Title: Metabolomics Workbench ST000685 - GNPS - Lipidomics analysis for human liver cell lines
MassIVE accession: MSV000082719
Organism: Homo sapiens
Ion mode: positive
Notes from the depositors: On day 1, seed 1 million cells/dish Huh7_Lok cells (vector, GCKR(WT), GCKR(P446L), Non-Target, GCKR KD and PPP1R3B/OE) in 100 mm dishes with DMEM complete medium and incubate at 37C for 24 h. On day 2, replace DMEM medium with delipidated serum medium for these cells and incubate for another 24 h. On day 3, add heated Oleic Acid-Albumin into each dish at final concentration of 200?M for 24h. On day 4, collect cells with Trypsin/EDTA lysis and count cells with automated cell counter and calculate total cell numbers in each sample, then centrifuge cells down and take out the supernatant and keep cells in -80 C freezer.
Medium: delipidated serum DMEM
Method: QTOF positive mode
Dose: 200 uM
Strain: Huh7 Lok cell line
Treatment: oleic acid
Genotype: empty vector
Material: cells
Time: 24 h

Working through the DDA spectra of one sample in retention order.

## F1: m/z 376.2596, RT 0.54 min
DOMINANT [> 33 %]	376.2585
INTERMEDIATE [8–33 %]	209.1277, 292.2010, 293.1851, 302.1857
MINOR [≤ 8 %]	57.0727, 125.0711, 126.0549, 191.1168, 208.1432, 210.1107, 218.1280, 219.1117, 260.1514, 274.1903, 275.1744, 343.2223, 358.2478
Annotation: Composition C21H34N3O3+; not identified further.
Annotated peaks: m/z 125.0711 C6H9N2O+; m/z 126.0549 C6H8NO2+; m/z 191.1168 C11H15N2O+; m/z 208.1432 C11H18N3O+; m/z 209.1277 C11H17N2O2+; m/z 210.1107 C11H16NO3+; m/z 218.1280 C12H16N3O+; m/z 219.1117 C12H15N2O2+; m/z 275.1744 C16H23N2O2+; m/z 292.2010 C16H26N3O2+ (C5H8O lost); m/z 293.1851 C16H25N2O3+ (C5H9N lost); m/z 302.1857 C17H24N3O2+ (C4H10O lost); m/z 358.2478 C21H32N3O2+ (H2O lost); m/z 376.2585 C21H34N3O3+ precursor

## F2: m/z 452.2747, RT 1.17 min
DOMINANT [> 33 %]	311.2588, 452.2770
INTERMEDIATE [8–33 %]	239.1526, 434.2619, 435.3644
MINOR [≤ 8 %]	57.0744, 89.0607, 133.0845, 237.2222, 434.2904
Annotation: Level 3: LPE 16:1 | C21H42NO7P | [M+H]+.
Annotated peaks: m/z 311.2588 C19H35O3+; m/z 452.2770 C21H43NO7P+ precursor

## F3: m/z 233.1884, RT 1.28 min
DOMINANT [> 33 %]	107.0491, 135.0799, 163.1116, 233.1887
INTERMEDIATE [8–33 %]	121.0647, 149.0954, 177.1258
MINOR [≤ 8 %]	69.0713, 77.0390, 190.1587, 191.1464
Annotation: Composition C16H25O+; not identified further.
Annotated peaks: m/z 107.0491 C7H7O+; m/z 121.0647 C8H9O+; m/z 135.0799 C9H11O+ (C7H14 lost); m/z 149.0954 C10H13O+ (C6H12 lost); m/z 163.1116 C11H15O+ (C5H10 lost); m/z 177.1258 C12H17O+ (C4H8 lost); m/z 233.1887 C16H25O+ precursor

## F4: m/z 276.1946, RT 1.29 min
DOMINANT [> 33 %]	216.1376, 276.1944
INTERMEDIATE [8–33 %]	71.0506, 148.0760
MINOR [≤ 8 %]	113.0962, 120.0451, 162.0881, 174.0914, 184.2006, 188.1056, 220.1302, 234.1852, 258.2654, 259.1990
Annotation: Composition C17H26NO2+; not identified further.
Annotated peaks: m/z 113.0962 C7H13O+; m/z 148.0760 C9H10NO+; m/z 188.1056 C12H14NO+ (C5H12O lost); m/z 216.1376 C14H18NO+ (C3H8O lost); m/z 234.1852 C15H24NO+ (C2H2O lost); m/z 276.1944 C17H26NO2+ precursor

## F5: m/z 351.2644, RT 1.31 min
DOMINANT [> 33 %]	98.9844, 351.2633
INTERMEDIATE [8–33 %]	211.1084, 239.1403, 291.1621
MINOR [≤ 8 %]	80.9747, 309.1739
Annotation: Likely formula C18H39O4P ([M+H]+, ion C18H40O4P+). Likely class: Organic phosphoric acids and derivatives.
Annotated peaks: m/z 98.9844 H4O4P+; m/z 211.1084 C8H20O4P+; m/z 239.1403 C10H24O4P+; m/z 351.2633 C18H40O4P+ precursor

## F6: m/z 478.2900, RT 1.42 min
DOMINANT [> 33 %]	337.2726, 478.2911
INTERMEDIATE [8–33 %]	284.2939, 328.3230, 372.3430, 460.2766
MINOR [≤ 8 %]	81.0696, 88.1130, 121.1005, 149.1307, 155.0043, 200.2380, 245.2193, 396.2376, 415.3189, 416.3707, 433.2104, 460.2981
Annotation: [M+H]+ of LPE 18:2, C23H44NO7P (rule-based lipid annotation).
Annotated peaks: m/z 88.1130 C5H14N+; m/z 200.2380 C13H30N+; m/z 284.2939 C18H38NO+; m/z 328.3230 C20H42NO2+; m/z 337.2726 C21H37O3+; m/z 478.2911 C23H45NO7P+ precursor

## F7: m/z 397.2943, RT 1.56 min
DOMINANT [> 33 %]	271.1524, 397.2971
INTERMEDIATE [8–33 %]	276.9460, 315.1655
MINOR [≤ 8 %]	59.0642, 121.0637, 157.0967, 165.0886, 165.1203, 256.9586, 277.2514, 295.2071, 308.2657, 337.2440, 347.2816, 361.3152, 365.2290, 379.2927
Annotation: Composition C23H41O5+; not identified further. This ion alone may not settle the call.
Annotated peaks: m/z 121.0637 C8H9O+; m/z 271.1524 C14H23O5+; m/z 277.2514 C19H33O+; m/z 295.2071 C21H27O+; m/z 347.2816 C19H39O5+ (C4H2 lost); m/z 397.2971 C23H41O5+ precursor

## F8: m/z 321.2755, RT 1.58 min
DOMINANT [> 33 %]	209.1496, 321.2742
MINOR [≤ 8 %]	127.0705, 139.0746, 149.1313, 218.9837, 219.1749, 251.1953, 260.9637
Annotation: Unknown.

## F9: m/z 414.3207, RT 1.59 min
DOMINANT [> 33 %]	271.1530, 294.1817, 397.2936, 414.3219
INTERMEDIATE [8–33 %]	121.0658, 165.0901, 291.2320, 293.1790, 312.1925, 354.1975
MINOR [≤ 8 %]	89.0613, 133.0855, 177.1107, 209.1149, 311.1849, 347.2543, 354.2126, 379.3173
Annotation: Likely formula C23H40O5 ([M+NH4]+, ion C23H44NO5+).
Chance of each structure for C23H40O5 [M+NH4]+: CCCCCCC(C)(C)c1ccc(OCCOCCOCCOCCO)cc1 0.08; nonoxynol 4, CCCCCCCCCc1ccc(OCCOCCOCCOCCO)cc1 0.06; other 0.86
Annotated peaks: m/z 121.0658 C8H9O+; m/z 165.0901 C10H13O2+; m/z 271.1530 C14H23O5+; m/z 397.2936 C23H41O5+ (NH3 lost); m/z 414.3219 C23H44NO5+ precursor

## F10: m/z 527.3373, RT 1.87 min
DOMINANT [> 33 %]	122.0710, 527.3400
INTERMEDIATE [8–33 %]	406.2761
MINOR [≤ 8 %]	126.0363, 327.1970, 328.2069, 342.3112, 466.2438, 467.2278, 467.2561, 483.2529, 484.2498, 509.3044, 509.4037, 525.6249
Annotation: Likely formula C30H47N4O2S ([M]+, ion C30H47N4O2S+). Likely class: Diazines.
Chance of each structure for C30H47N4O2S [M]+: CCCCCC=CCC=CCCCCCCCC(=O)OCCc1sc[n+](Cc2cnc(C)nc2N)c1C (in silico) 0.13; CCCCCC=CCC=CCCCCCCCC(=O)Nc1nc(C)ncc1C[n+]1csc(CCO)c1C (in silico) 0.06; other 0.81
Annotated peaks: m/z 122.0710 C6H8N3+; m/z 126.0363 C6H8NS+; m/z 342.3112 C19H40N3O2+; m/z 527.3400 C30H47N4O2S+ precursor

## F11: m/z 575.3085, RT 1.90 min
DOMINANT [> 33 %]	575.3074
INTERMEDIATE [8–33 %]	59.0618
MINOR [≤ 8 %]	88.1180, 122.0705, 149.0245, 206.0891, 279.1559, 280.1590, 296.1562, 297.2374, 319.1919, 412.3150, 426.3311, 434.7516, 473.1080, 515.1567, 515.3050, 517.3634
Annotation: No confident match or formula.

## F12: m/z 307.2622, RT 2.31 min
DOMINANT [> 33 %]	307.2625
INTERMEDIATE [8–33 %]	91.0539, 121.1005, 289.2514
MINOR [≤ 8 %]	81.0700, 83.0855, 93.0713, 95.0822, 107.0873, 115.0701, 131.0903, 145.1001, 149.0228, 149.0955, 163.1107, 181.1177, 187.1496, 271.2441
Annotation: Composition C20H35O2+; not identified further.
Annotated peaks: m/z 81.0700 C6H9+; m/z 83.0855 C6H11+; m/z 91.0539 C7H7+; m/z 121.1005 C9H13+; m/z 145.1001 C11H13+; m/z 149.0955 C10H13O+; m/z 163.1107 C11H15O+; m/z 289.2514 C20H33O+ (H2O lost); m/z 307.2625 C20H35O2+ precursor

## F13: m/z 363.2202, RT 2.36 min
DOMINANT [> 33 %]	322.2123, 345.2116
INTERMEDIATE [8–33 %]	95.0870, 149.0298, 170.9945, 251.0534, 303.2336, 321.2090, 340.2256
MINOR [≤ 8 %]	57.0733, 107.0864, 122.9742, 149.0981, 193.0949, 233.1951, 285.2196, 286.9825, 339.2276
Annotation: Not annotated.

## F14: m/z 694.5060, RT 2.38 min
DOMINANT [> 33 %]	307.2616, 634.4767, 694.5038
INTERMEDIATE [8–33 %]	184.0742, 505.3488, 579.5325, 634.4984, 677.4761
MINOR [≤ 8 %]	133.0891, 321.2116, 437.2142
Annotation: Composition C34H73NNaO11+; not identified further. This ion alone may not settle the call.
Annotated peaks: m/z 677.4761 C34H70NaO11+ (NH3 lost); m/z 694.5038 C34H73NNaO11+ precursor

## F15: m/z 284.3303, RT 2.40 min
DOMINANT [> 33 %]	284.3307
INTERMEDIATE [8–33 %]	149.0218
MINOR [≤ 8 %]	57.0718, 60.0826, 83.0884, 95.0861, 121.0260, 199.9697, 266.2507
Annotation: Not annotated.

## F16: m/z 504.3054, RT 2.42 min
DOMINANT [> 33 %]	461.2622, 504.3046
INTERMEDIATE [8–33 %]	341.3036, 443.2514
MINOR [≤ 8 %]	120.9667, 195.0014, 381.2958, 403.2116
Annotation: [M+Na]+ of LPE 18:0, C23H48NO7P; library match, given at the level the spectrum supports.
Annotated peaks: m/z 195.0014 C3H9NaO6P+; m/z 341.3036 C21H41O3+; m/z 381.2958 C21H42NaO4+; m/z 443.2514 C21H41NaO6P+ (C2H7NO lost); m/z 461.2622 C21H43NaO7P+ (C2H5N lost); m/z 504.3046 C23H48NNaO7P+ precursor

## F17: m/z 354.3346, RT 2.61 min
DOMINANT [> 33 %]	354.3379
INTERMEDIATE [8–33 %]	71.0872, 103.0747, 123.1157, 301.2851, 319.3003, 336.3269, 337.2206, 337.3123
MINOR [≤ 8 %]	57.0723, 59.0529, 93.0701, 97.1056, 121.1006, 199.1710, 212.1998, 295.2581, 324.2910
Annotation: Ion formula probably C22H44NO2+.
Annotated peaks: m/z 93.0701 C7H9+; m/z 103.0747 C5H11O2+; m/z 121.1006 C9H13+; m/z 123.1157 C9H15+; m/z 212.1998 C13H26NO+; m/z 319.3003 C22H39O+ (H2O + NH3 lost); m/z 324.2910 C20H38NO2+ (C2H6 lost); m/z 336.3269 C22H42NO+ (H2O lost); m/z 337.3123 C22H41O2+ (NH3 lost); m/z 354.3379 C22H44NO2+ precursor

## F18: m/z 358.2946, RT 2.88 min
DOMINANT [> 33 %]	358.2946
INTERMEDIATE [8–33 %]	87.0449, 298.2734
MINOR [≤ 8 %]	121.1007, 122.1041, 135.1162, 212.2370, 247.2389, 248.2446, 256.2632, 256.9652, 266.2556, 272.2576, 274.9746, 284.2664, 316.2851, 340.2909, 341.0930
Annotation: Composition C20H40NO4+; not identified further.
Annotated peaks: m/z 87.0449 C4H7O2+; m/z 212.2370 C14H30N+; m/z 256.2632 C16H34NO+; m/z 272.2576 C16H34NO2+ (C4H6O2 lost); m/z 298.2734 C18H36NO2+ (C2H4O2 lost); m/z 316.2851 C18H38NO3+ (C2H2O lost); m/z 358.2946 C20H40NO4+ precursor

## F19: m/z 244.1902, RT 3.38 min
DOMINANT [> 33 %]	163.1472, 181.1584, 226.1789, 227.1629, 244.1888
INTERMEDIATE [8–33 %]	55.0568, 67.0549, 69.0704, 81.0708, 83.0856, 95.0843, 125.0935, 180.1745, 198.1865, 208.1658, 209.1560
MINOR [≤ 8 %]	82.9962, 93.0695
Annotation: Composition C13H26NO3+; not identified further.
Chance of each structure for C13H25NO3 [M+H]+: 13-amino-13-oxotridecanoic acid, NC(=O)CCCCCCCCCCCC(=O)O (in silico) 0.11; other 0.89
Annotated peaks: m/z 67.0549 C5H7+; m/z 69.0704 C5H9+; m/z 81.0708 C6H9+; m/z 83.0856 C6H11+; m/z 93.0695 C7H9+; m/z 95.0843 C7H11+; m/z 163.1472 C12H19+ (CH7NO3 lost); m/z 180.1745 C12H22N+ (CH2O2 + H2O lost); m/z 181.1584 C12H21O+ (CH5NO2 lost); m/z 198.1865 C12H24NO+ (CH2O2 lost); m/z 226.1789 C13H24NO2+ (H2O lost); m/z 227.1629 C13H23O3+ (NH3 lost); m/z 244.1888 C13H26NO3+ precursor

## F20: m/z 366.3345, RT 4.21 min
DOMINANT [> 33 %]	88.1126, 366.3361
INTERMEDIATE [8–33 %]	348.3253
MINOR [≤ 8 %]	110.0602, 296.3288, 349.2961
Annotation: Composition C23H44NO2+; not identified further.
Chance of each structure for C23H43NO2 [M+H]+: N-pentyl-11-[(2S,3R)-3-pentyloxiran-2-yl]undec-9-enamide, CCCCCNC(=O)CCCCCCCC=CCC1OC1CCCCC 0.25; other 0.75
Annotated peaks: m/z 88.1126 C5H14N+; m/z 110.0602 C6H8NO+; m/z 348.3253 C23H42NO+ (H2O lost); m/z 366.3361 C23H44NO2+ precursor
